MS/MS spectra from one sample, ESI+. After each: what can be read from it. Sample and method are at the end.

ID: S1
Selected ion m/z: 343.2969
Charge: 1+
79.021 / 15
81.069 / 20 [C6H9+]
84.080 / 8 [C5H10N+]
85.028 / 19 [C4H5O2+]
93.069 / 11 [C7H9+]
95.086 / 14 [C7H11+]
105.040 / 8
109.065 / 12 [C7H9O+]
123.079 / 11
154.062 / 9
171.014 / 10
183.172 / 11
240.234 / 100 [C15H30NO+]
241.238 / 11
Interpretation: The ion is C19H39N2O3+. Class: Carboxylic acids and derivatives. It comes off at 156 s.

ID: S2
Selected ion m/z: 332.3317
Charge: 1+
91.054 / 100 [C7H7+]
92.057 / 7
119.086 / 20 [C9H11+]
240.269 / 17 [C16H34N+ (loss of C7H8)]
332.333 / 23 [C23H42N+ precursor]
Interpretation: The ion is C23H42N+. Class: Benzene and substituted derivatives. It comes off at 183 s.

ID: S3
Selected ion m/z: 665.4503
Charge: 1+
86.096 / 31 [C5H12N+]
98.984 / 3
125.000 / 26
184.074 / 100
185.077 / 6
Interpretation: The ion is C33H66N2O9P+. Class: Glycerophospholipids. It comes off at 196 s.

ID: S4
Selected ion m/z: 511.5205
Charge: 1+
81.072 / 3
83.086 / 3
85.028 / 4
86.096 / 4
88.075 / 17 [C4H10NO+]
102.091 / 7 [C5H12NO+]
125.000 / 4
184.076 / 5
256.266 / 100 [C16H34NO+]
257.266 / 13
258.272 / 5
Interpretation: The ion is C32H67N2O2+. It comes off at 221 s.

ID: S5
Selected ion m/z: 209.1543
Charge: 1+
79.054 / 100 [C6H7+]
81.069 / 52 [C6H9+]
82.075 / 18
91.055 / 54 [C7H7+]
93.070 / 46 [C7H9+]
94.077 / 24
95.085 / 39 [C7H11+]
100.073 / 20
105.042 / 39
107.084 / 52 [C8H11+]
119.086 / 27 [C9H11+ (loss of C4H10O2)]
131.084 / 37 [C10H11+ (loss of C3H10O2)]
173.131 / 23
209.157 / 32
Interpretation: The ion is C13H21O2+. It comes off at 246 s.

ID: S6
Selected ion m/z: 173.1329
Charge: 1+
79.054 / 15 [C6H7+ (loss of C7H10)]
91.053 / 15 [C7H7+ (loss of C6H10)]
92.057 / 11
95.075 / 8
105.069 / 28 [C8H9+ (loss of C5H8)]
107.082 / 12
117.069 / 30 [C9H9+ (loss of C4H8)]
131.086 / 100 [C10H11+ (loss of C3H6)]
143.098 / 12
145.105 / 11
146.110 / 13
148.075 / 9
157.089 / 8
173.132 / 41 [C13H17+ precursor]
Interpretation: The ion is C13H17+. It comes off at 247 s.
Ranked candidates for C13H18O [M+H-H2O]+: 5% 10-tetracyclo[6.4.0.04,12.05,9]dodec-10-enylmethanol, OCC1=CC2C3CCC2C2CCC3C12; 5% 2,3,4,5,6,7,8,9-octahydro-1H-fluoren-9-ol, OC1C2=C(CCCC2)C2=C1CCCC2; 90% something else

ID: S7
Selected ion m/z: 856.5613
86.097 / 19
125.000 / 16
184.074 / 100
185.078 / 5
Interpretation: No confident match or formula. It comes off at 257 s.

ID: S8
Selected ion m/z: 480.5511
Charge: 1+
83.085 / 3 [C6H11+]
85.101 / 3 [C6H13+]
148.105 / 1
198.088 / 2
212.021 / 2
256.301 / 3 [C17H38N+]
480.551 / 100 [C33H70N+ precursor]
Interpretation: The ion is C33H70N+. It comes off at 362 s.
Ranked candidates for C33H69N [M+H]+: 18% 2-hexyl-N-(2-hexyldecyl)-N-methyldecan-1-amine, CCCCCCCCC(CCCCCC)CN(C)CC(CCCCCC)CCCCCCCC; 12% N-hexadecyl-N-methylhexadecan-1-amine, CCCCCCCCCCCCCCCCN(C)CCCCCCCCCCCCCCCC; 4% CCC(CCCC(C)CCCC(C)C)CCN(C)CCC(CC)CCCC(C)CCCC(C)C; 66% something else

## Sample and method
Source: Mus musculus
Instrument: maXis
Material: heart tissue
Health: uninfected control
Project: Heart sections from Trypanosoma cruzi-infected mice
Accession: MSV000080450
